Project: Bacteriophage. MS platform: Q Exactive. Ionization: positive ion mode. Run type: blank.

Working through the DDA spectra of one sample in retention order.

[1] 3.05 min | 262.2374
# DOMINANT, above 25% of base peak
214.216 [C13H28NO+],262.238 [C14H32NO3+ precursor]
# INTERMEDIATE, 5-25%
74.060 [C3H8NO+],88.076 [C4H10NO+],122.081 [C4H12NO3+],132.102 [C6H14NO2+]
# MINOR, below 5%
56.050 [C3H6N+],57.070 [C4H9+],58.066 [C3H8N+],72.081 [C4H10N+],86.060 [C4H8NO+],114.091 [C6H12NO+],118.086 [C5H12NO2+],141.879,146.118 [C7H16NO2+],170.189 [C11H24N+],200.201 [C12H26NO+],244.228 [C14H30NO2+]
Interpretation: Composition C14H32NO3+; not identified further.

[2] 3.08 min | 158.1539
# DOMINANT, above 25% of base peak
102.091 [C5H12NO+],158.154 [C9H20NO+ precursor]
# INTERMEDIATE, 5-25%
57.070 [C4H9+]
# MINOR, below 5%
97.007,106.992,125.002
Interpretation: Likely formula C9H19NO ([M+H]+, ion C9H20NO+).

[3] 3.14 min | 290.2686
# DOMINANT, above 25% of base peak
290.269 [C16H36NO3+ precursor]
# INTERMEDIATE, 5-25%
88.076 [C4H10NO+],228.232 [C14H30NO+],272.258 [C16H34NO2+]
# MINOR, below 5%
55.055 [C4H7+],69.070 [C5H9+],70.065 [C4H8N+],83.086 [C6H11+],102.091 [C5H12NO+],106.086 [C4H12NO2+],118.086 [C5H12NO2+]
Interpretation: Likely formula C16H35NO3 ([M+H]+, ion C16H36NO3+).
Ranked candidates for C16H35NO3 [M+H]+: 2-[decyl-[2-(2-hydroxyethoxy)ethyl]amino]ethanol, CCCCCCCCCCN(CCO)CCOCCO, p=51%; none of these, p=49%

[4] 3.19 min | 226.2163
# DOMINANT, above 25% of base peak
91.054 [C7H7+],180.174 [C12H22N+],226.216 [C14H28NO+ precursor]
# INTERMEDIATE, 5-25%
81.070 [C6H9+],83.086 [C6H11+],86.060 [C4H8NO+],95.085 [C7H11+],100.076 [C5H10NO+],107.085 [C8H11+],121.101 [C9H13+],163.148 [C12H19+],181.101
# MINOR, below 5%
97.101 [C7H13+],148.075,181.158 [C12H21O+]
Interpretation: Composition C14H28NO+; not identified further.

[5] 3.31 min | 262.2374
# DOMINANT, above 25% of base peak
214.216 [C13H28NO+],262.238 [C14H32NO3+ precursor]
# INTERMEDIATE, 5-25%
74.060 [C3H8NO+],88.076 [C4H10NO+],122.081 [C4H12NO3+],132.102 [C6H14NO2+]
# MINOR, below 5%
56.050 [C3H6N+],57.070 [C4H9+],58.066 [C3H8N+],71.086 [C5H11+],72.081 [C4H10N+],86.097 [C5H12N+],114.092 [C6H12NO+],118.086 [C5H12NO2+],128.107 [C7H14NO+],146.117 [C7H16NO2+],160.133 [C8H18NO2+],244.226 [C14H30NO2+]
Interpretation: Composition C14H32NO3+; not identified further.

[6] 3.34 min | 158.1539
# DOMINANT, above 25% of base peak
102.091 [C5H12NO+],158.154 [C9H20NO+ precursor]
# INTERMEDIATE, 5-25%
57.070 [C4H9+]
# MINOR, below 5%
125.003
Interpretation: Likely formula C9H19NO ([M+H]+, ion C9H20NO+).

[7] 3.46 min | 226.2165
# DOMINANT, above 25% of base peak
91.054 [C7H7+],226.216 [C14H28NO+ precursor]
# INTERMEDIATE, 5-25%
57.070 [C4H9+],69.070 [C5H9+],81.070 [C6H9+],83.086 [C6H11+],86.060 [C4H8NO+],95.086 [C7H11+],97.101 [C7H13+],100.076 [C5H10NO+],107.086 [C8H11+],121.101 [C9H13+],148.076,163.148 [C12H19+],180.175 [C12H22N+],181.101
# MINOR, below 5%
55.055 [C4H7+],67.055 [C5H7+],93.070 [C7H9+],198.186 [C12H24NO+]
Interpretation: Composition C14H28NO+; not identified further.

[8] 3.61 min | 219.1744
# DOMINANT, above 25% of base peak
219.174 [C15H23O+ precursor]
# INTERMEDIATE, 5-25%
57.070 [C4H9+],95.049 [C6H7O+],123.024,163.075,163.111 [C11H15O+]
# MINOR, below 5%
81.070 [C6H9+],102.871,107.086 [C8H11+],117.047,119.085 [C9H11+],120.103,121.065 [C8H9O+],121.100,123.081 [C8H11O+],131.086 [C10H11+],133.100 [C10H13+],135.081 [C9H11O+],135.117 [C10H15+],141.000,145.101 [C11H13+],159.116 [C12H15+],161.133 [C12H17+],173.132 [C13H17+],177.128 [C12H17O+],191.143 [C13H19O+],203.143 [C14H19O+]
Interpretation: Composition C15H23O+; not identified further.
Ranked candidates: 3,5-Di-tert-butyl-4-hydroxybenzyl alcohol, CC(C)(C)c1cc(CO)cc(C(C)(C)C)c1O as [M+H-H2O]+, p=30%; 3,5-Di-tert-butylbenzaldehyde, CC(C)(C)c1cc(C=O)cc(C(C)(C)C)c1 as [M+H]+, p=4%; none of these, p=66%

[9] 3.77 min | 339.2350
# DOMINANT, above 25% of base peak
67.055 [C5H7+],81.070 [C6H9+],93.070 [C7H9+],95.016 [C2H7O2S+],95.085 [C7H11+],107.086 [C8H11+],321.225 [C20H33OS+],339.235 [C20H35O2S+ precursor]
# INTERMEDIATE, 5-25%
69.070 [C5H9+],77.006 [C2H5OS+],79.054 [C6H7+],91.054 [C7H7+],105.070 [C8H9+],109.101 [C8H13+],119.086 [C9H11+],121.032 [C4H9O2S+],121.101 [C9H13+],133.101 [C10H13+],135.117 [C10H15+],143.052 [C7H11OS+],147.047 [C6H11O2S+],147.117 [C11H15+],149.133 [C11H17+],157.068 [C8H13OS+],159.048 [C7H11O2S+],161.063 [C7H13O2S+],161.132 [C12H17+],173.063 [C8H13O2S+]
Interpretation: Level 4: C20H35O2S+.

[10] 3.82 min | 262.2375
# DOMINANT, above 25% of base peak
214.217 [C13H28NO+],262.238 [C14H32NO3+ precursor]
# INTERMEDIATE, 5-25%
56.050 [C3H6N+],58.066 [C3H8N+],74.060 [C3H8NO+],88.076 [C4H10NO+],118.086 [C5H12NO2+],122.081 [C4H12NO3+],132.102 [C6H14NO2+]
# MINOR, below 5%
57.070 [C4H9+],114.091 [C6H12NO+],244.227 [C14H30NO2+]
Interpretation: Composition C14H32NO3+; not identified further.

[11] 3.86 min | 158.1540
# DOMINANT, above 25% of base peak
102.091 [C5H12NO+],158.154 [C9H20NO+ precursor]
# INTERMEDIATE, 5-25%
57.070 [C4H9+]
Interpretation: Likely formula C9H19NO ([M+H]+, ion C9H20NO+).

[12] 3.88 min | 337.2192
# DOMINANT, above 25% of base peak
95.016 [C2H7O2S+],95.049 [C6H7O+],319.209 [C20H31OS+],337.219 [C20H33O2S+ precursor]
# INTERMEDIATE, 5-25%
67.055 [C5H7+],77.006 [C2H5OS+],81.070 [C6H9+],91.054 [C7H7+],93.070 [C7H9+],95.085 [C7H11+],105.070 [C8H9+],107.085 [C8H11+],109.065 [C7H9O+],119.086 [C9H11+],121.101 [C9H13+],123.080 [C8H11O+],131.086 [C10H11+],133.101 [C10H13+],137.096 [C9H13O+],145.101 [C11H13+],147.117 [C11H15+],161.133 [C12H17+],185.063 [C9H13O2S+],195.084 [C11H15OS+],199.078 [C10H15O2S+],213.093,265.161,279.177 [C17H27OS+]
Interpretation: Level 4: C20H33O2S+.

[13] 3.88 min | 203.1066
# DOMINANT, above 25% of base peak
161.096 [C11H13O+],185.096 [C13H13O+],203.107 [C13H15O2+ precursor]
# INTERMEDIATE, 5-25%
174.068 [C11H10O2+•],175.075 [C11H11O2+],175.112 [C12H15O+]
# MINOR, below 5%
67.054 [C5H7+],95.049 [C6H7O+],105.070 [C8H9+],121.065 [C8H9O+],133.065 [C9H9O+],133.101 [C10H13+],147.080 [C10H11O+],147.117 [C11H15+],157.101 [C12H13+],159.080 [C11H11O+],160.088,167.086 [C13H11+],170.072,173.096 [C12H13O+],188.083
Interpretation: Composition C13H15O2+; not identified further.

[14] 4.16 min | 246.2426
# DOMINANT, above 25% of base peak
228.232 [C14H30NO+],246.243 [C14H32NO2+ precursor]
# INTERMEDIATE, 5-25%
57.070 [C4H9+],60.045 [C2H6NO+],74.060 [C3H8NO+],88.076 [C4H10NO+],106.086 [C4H12NO2+]
# MINOR, below 5%
70.065 [C4H8N+],71.086 [C5H11+],85.101 [C6H13+],102.091 [C5H12NO+]
Interpretation: Likely formula C14H31NO2 ([M+H]+, ion C14H32NO2+).
Ranked candidates for C14H31NO2 [M+H]+: 2-(2-hydroxyethylamino)dodecan-1-ol, CCCCCCCCCCC(CO)NCCO, p=34%; 1-(2-hydroxyethylamino)dodecan-2-ol, CCCCCCCCCCC(O)CNCCO, p=9%; none of these, p=57%

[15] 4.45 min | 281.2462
# DOMINANT, above 25% of base peak
57.070 [C4H9+],67.054 [C5H7+],69.070 [C5H9+],71.049 [C4H7O+],71.086 [C5H11+],81.070 [C6H9+],83.085 [C6H11+],85.065 [C5H9O+],93.070 [C7H9+],95.016,95.085 [C7H11+],99.044 [C5H7O2+],109.101 [C8H13+],121.101 [C9H13+],281.246 [C18H33O2+ precursor]
# INTERMEDIATE, 5-25%
55.055 [C4H7+],79.054 [C6H7+],99.080 [C6H11O+],105.070 [C8H9+],107.086 [C8H11+],111.080 [C7H11O+],119.086 [C9H11+],123.117 [C9H15+],133.101 [C10H13+],135.117 [C10H15+],147.117 [C11H15+],245.226 [C18H29+],263.237 [C18H31O+]
Interpretation: Composition C18H33O2+; not identified further.

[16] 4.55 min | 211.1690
# DOMINANT, above 25% of base peak
57.070 [C4H9+],59.050 [C3H7O+],85.028 [C4H5O2+],97.065 [C6H9O+],155.107 [C9H15O2+],211.169 [C13H23O2+ precursor]
# INTERMEDIATE, 5-25%
69.070 [C5H9+],71.086 [C5H11+],95.086 [C7H11+],97.101 [C7H13+],99.044 [C5H7O2+],109.101 [C8H13+],115.112 [C7H15O+],123.080 [C8H11O+],137.096 [C9H13O+],141.091 [C8H13O2+],193.158 [C13H21O+]
# MINOR, below 5%
81.070 [C6H9+]
Interpretation: Likely formula C13H22O2 ([M+H]+, ion C13H23O2+).

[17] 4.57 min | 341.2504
# DOMINANT, above 25% of base peak
67.055 [C5H7+],81.070 [C6H9+],95.016 [C2H7O2S+],95.086 [C7H11+],323.240 [C20H35OS+],341.251 [C20H37O2S+ precursor]
# INTERMEDIATE, 5-25%
55.055 [C4H7+],69.070 [C5H9+],77.005 [C2H5OS+],79.054 [C6H7+],83.086 [C6H11+],93.070 [C7H9+],97.101 [C7H13+],107.086 [C8H11+],109.101 [C8H13+],121.032 [C4H9O2S+],121.101 [C9H13+],123.117 [C9H15+],133.032 [C5H9O2S+],135.117 [C10H15+],143.052 [C7H11OS+],147.047 [C6H11O2S+],149.132 [C11H17+],157.068 [C8H13OS+],161.063 [C7H13O2S+],171.084 [C9H15OS+],175.079 [C8H15O2S+],324.289
Interpretation: Level 4: C20H37O2S+.

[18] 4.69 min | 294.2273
# DOMINANT, above 25% of base peak
59.050 [C3H7O+],133.065 [C9H9O+]
# INTERMEDIATE, 5-25%
57.070 [C4H9+],87.044 [C4H7O2+],115.112 [C7H15O+],173.154 [C10H21O2+]
# MINOR, below 5%
117.091 [C6H13O2+]
Interpretation: Composition C14H32NO5+; not identified further.

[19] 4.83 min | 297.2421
# DOMINANT, above 25% of base peak
67.055 [C5H7+],69.070 [C5H9+],81.070 [C6H9+],83.086 [C6H11+],95.016,95.086 [C7H11+],109.101 [C8H13+],279.232 [C18H31O2+]
# INTERMEDIATE, 5-25%
55.055 [C4H7+],57.070 [C4H9+],85.101 [C6H13+],93.070 [C7H9+],97.065 [C6H9O+],97.101 [C7H13+],107.049 [C7H7O+],107.086 [C8H11+],113.096 [C7H13O+],121.101 [C9H13+],123.116 [C9H15+],125.096 [C8H13O+],133.101 [C10H13+],135.117 [C10H15+],147.117 [C11H15+],149.133 [C11H17+],151.111 [C10H15O+],261.222 [C18H29O+],280.264,297.240 [C18H33O3+ precursor]
Interpretation: Composition C18H33O3+; not identified further.

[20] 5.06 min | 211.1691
# DOMINANT, above 25% of base peak
85.028 [C4H5O2+],99.044 [C5H7O2+],211.169 [C13H23O2+ precursor]
# INTERMEDIATE, 5-25%
57.070 [C4H9+],67.055 [C5H7+],69.070 [C5H9+],71.049 [C4H7O+],71.086 [C5H11+],81.070 [C6H9+],83.086 [C6H11+],93.070 [C7H9+],95.085 [C7H11+],98.984,99.080 [C6H11O+],107.085 [C8H11+],109.064 [C7H9O+],109.101 [C8H13+],113.059 [C6H9O2+],123.080 [C8H11O+],123.117 [C9H15+],127.075 [C7H11O2+],135.117 [C10H15+],137.096 [C9H13O+],141.091 [C8H13O2+],151.148 [C11H19+],155.106 [C9H15O2+],165.164 [C12H21+],193.159 [C13H21O+]
Interpretation: Composition C13H23O2+; not identified further. This ion alone may not settle the call.
